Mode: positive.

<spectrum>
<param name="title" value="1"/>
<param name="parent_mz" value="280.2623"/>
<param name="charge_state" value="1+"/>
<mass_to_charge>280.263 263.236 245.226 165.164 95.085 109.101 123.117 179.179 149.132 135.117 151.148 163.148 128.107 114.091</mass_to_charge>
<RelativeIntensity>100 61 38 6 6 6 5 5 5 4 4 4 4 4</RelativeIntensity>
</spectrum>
The ion is C18H34NO+. Likely class: Fatty Acyls. (p = 1.00). Retention 1557 s.
Peak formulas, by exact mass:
280.263 = C18H34NO+ (precursor)
263.236 = C18H31O+ (loss of NH3)
245.226 = C18H29+ (loss of H2O + NH3)
179.179 = C13H23+
165.164 = C12H21+
163.148 = C12H19+
151.148 = C11H19+
149.132 = C11H17+
135.117 = C10H15+
128.107 = C7H14NO+
123.117 = C9H15+
114.091 = C6H12NO+
109.101 = C8H13+
95.085 = C7H11+

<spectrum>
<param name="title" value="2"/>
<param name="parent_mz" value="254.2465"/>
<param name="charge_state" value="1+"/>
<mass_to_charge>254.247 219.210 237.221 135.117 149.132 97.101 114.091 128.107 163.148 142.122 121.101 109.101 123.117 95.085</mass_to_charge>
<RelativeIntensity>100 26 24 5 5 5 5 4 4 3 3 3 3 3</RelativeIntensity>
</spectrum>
Likely formula C16H31NO ([M+H]+, ion C16H32NO+). (p = 0.91). Retention 1461 s.
Peak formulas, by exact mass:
254.247 = C16H32NO+ (precursor)
237.221 = C16H29O+ (loss of NH3)
219.210 = C16H27+ (loss of H2O + NH3)
142.122 = C8H16NO+
135.117 = C10H15+
128.107 = C7H14NO+
123.117 = C9H15+
121.101 = C9H13+
114.091 = C6H12NO+
109.101 = C8H13+
97.101 = C7H13+
95.085 = C7H11+

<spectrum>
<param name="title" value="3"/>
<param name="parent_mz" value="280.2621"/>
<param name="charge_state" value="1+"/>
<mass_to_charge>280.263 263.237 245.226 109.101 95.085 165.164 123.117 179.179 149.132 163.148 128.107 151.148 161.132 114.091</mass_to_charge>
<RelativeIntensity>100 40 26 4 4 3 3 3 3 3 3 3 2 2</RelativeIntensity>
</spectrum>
The ion is C18H34NO+. Likely class: Fatty Acyls. (p = 1.00). Retention 1448 s.
Peak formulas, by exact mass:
280.263 = C18H34NO+ (precursor)
263.237 = C18H31O+ (loss of NH3)
245.226 = C18H29+ (loss of H2O + NH3)
179.179 = C13H23+
165.164 = C12H21+
163.148 = C12H19+
151.148 = C11H19+
149.132 = C11H17+
128.107 = C7H14NO+
123.117 = C9H15+
114.091 = C6H12NO+
109.101 = C8H13+
95.085 = C7H11+

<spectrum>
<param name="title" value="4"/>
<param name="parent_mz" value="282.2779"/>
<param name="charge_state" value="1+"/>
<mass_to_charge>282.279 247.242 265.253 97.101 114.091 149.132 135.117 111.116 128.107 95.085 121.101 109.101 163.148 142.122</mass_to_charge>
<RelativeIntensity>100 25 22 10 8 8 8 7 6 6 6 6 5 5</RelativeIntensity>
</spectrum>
[M+H]+ of FA 18:1 amide, C18H35NO; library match, given at the level the spectrum supports. Double-bond position and branching are not determined. Retention 1419 s.
Peak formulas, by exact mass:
282.279 = C18H36NO+ (precursor)
265.253 = C18H33O+ (loss of NH3)
247.242 = C18H31+ (loss of H2O + NH3)
149.132 = C11H17+
142.122 = C8H16NO+
135.117 = C10H15+
128.107 = C7H14NO+
121.101 = C9H13+
114.091 = C6H12NO+
111.116 = C8H15+
109.101 = C8H13+
97.101 = C7H13+
95.085 = C7H11+

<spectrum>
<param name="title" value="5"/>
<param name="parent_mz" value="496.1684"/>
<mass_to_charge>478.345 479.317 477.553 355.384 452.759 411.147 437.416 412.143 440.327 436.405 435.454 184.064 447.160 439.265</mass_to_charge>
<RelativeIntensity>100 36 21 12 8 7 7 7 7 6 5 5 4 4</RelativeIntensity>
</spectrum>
No confident match or formula. Retention 1615 s.

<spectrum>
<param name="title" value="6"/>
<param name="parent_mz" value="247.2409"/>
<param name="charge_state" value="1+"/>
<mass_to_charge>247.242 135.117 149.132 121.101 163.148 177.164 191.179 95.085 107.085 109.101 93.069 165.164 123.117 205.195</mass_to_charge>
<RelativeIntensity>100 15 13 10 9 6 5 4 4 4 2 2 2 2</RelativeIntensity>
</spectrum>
The ion is C18H31+. (p = 1.00). Retention 1589 s.
Peak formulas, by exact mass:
247.242 = C18H31+ (precursor)
205.195 = C15H25+ (loss of C3H6)
191.179 = C14H23+ (loss of C4H8)
177.164 = C13H21+ (loss of C5H10)
165.164 = C12H21+ (loss of C6H10)
163.148 = C12H19+ (loss of C6H12)
149.132 = C11H17+ (loss of C7H14)
135.117 = C10H15+
123.117 = C9H15+
121.101 = C9H13+
109.101 = C8H13+
107.085 = C8H11+
95.085 = C7H11+
93.069 = C7H9+

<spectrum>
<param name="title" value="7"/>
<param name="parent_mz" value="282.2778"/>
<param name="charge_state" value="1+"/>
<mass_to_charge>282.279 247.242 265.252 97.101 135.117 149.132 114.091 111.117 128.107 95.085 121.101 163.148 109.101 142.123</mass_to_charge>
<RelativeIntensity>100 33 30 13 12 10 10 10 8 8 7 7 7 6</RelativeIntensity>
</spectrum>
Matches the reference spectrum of FA 18:1 amide: C18H35NO, ion [M+H]+. Retention 1586 s.
Peak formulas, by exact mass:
282.279 = C18H36NO+ (precursor)
265.252 = C18H33O+ (loss of NH3)
247.242 = C18H31+ (loss of H2O + NH3)
149.132 = C11H17+
142.123 = C8H16NO+
135.117 = C10H15+
128.107 = C7H14NO+
121.101 = C9H13+
114.091 = C6H12NO+
111.117 = C8H15+
109.101 = C8H13+
97.101 = C7H13+
95.085 = C7H11+

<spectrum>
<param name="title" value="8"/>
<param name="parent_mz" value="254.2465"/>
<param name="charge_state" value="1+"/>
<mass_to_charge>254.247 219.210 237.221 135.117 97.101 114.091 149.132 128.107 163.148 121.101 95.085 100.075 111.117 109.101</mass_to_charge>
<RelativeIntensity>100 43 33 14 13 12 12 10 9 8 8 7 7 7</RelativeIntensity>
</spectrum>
Likely formula C16H31NO ([M+H]+, ion C16H32NO+). Likely class: Fatty Acyls. (p = 0.91). Retention 1528 s.
Peak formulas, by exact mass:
254.247 = C16H32NO+ (precursor)
237.221 = C16H29O+ (loss of NH3)
219.210 = C16H27+ (loss of H2O + NH3)
135.117 = C10H15+
128.107 = C7H14NO+
121.101 = C9H13+
114.091 = C6H12NO+
111.117 = C8H15+
109.101 = C8H13+
100.075 = C5H10NO+
97.101 = C7H13+
95.085 = C7H11+

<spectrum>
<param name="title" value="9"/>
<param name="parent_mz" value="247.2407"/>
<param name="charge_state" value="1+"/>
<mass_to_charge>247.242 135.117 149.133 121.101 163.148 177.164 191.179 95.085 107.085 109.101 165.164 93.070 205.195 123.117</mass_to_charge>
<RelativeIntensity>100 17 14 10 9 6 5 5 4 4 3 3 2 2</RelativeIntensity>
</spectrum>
The ion is C18H31+. (p = 1.00). Retention 1459 s.
Peak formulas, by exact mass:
247.242 = C18H31+ (precursor)
205.195 = C15H25+ (loss of C3H6)
191.179 = C14H23+ (loss of C4H8)
177.164 = C13H21+ (loss of C5H10)
165.164 = C12H21+ (loss of C6H10)
163.148 = C12H19+ (loss of C6H12)
149.133 = C11H17+ (loss of C7H14)
135.117 = C10H15+
123.117 = C9H15+
121.101 = C9H13+
109.101 = C8H13+
107.085 = C8H11+
95.085 = C7H11+
93.070 = C7H9+

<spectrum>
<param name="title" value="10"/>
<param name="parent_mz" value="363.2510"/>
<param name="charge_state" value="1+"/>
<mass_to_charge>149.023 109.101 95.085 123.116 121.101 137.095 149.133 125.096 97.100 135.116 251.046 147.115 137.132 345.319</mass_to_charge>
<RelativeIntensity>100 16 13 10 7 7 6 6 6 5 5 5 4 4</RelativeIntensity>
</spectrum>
Likely formula C22H34O4 ([M+H]+, ion C22H35O4+). Likely class: Benzene and substituted derivatives. (p = 0.96). Retention 1574 s.
Peak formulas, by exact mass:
149.133 = C11H17+
149.023 = C8H5O3+
137.132 = C10H17+
135.116 = C10H15+
125.096 = C8H13O+
123.116 = C9H15+
121.101 = C9H13+
109.101 = C8H13+
97.100 = C7H13+
95.085 = C7H11+

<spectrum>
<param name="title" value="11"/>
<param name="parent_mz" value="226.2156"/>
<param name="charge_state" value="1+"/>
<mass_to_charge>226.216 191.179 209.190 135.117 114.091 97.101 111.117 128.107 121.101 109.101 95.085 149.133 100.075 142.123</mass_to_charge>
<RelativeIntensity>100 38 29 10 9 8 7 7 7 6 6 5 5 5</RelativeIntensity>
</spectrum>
The ion is C14H28NO+. Likely class: Fatty Acyls. (p = 0.92). Retention 1469 s.
Peak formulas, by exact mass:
226.216 = C14H28NO+ (precursor)
209.190 = C14H25O+ (loss of NH3)
191.179 = C14H23+ (loss of H2O + NH3)
149.133 = C11H17+ (loss of C3H11NO)
142.123 = C8H16NO+ (loss of C6H12)
128.107 = C7H14NO+ (loss of C7H14)
121.101 = C9H13+
114.091 = C6H12NO+
111.117 = C8H15+
109.101 = C8H13+
100.075 = C5H10NO+
97.101 = C7H13+
95.085 = C7H11+

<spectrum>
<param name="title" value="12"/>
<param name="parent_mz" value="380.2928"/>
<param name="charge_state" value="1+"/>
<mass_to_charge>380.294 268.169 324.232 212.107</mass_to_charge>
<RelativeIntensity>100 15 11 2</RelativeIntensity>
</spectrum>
Likely formula C26H37NO ([M+H]+, ion C26H38NO+). (p = 0.92). Retention 1628 s.
Possible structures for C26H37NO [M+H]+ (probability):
2-phenyl-N-(2,4,6-tritert-butylphenyl)acetamide, CC(C)(C)c1cc(C(C)(C)C)c(NC(=O)Cc2ccccc2)c(C(C)(C)C)c1 22%
Cc1ccc(C(=O)Nc2c(C(C)(C)C)cc(C(C)(C)C)cc2C(C)(C)C)cc1 (in silico) 4%
not listed 74%
Peak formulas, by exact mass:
380.294 = C26H38NO+ (precursor)
324.232 = C22H30NO+ (loss of C4H8)
268.169 = C18H22NO+
212.107 = C14H14NO+

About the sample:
Organism: Homo sapiens
MS platform: LTQ Orbitrap Velos
Method: lipidomics, positive mode
Treatment: MERS-CoV expressing RFP infection
Time: 12 hours
Material: Calu-3 2B4 cells
Project: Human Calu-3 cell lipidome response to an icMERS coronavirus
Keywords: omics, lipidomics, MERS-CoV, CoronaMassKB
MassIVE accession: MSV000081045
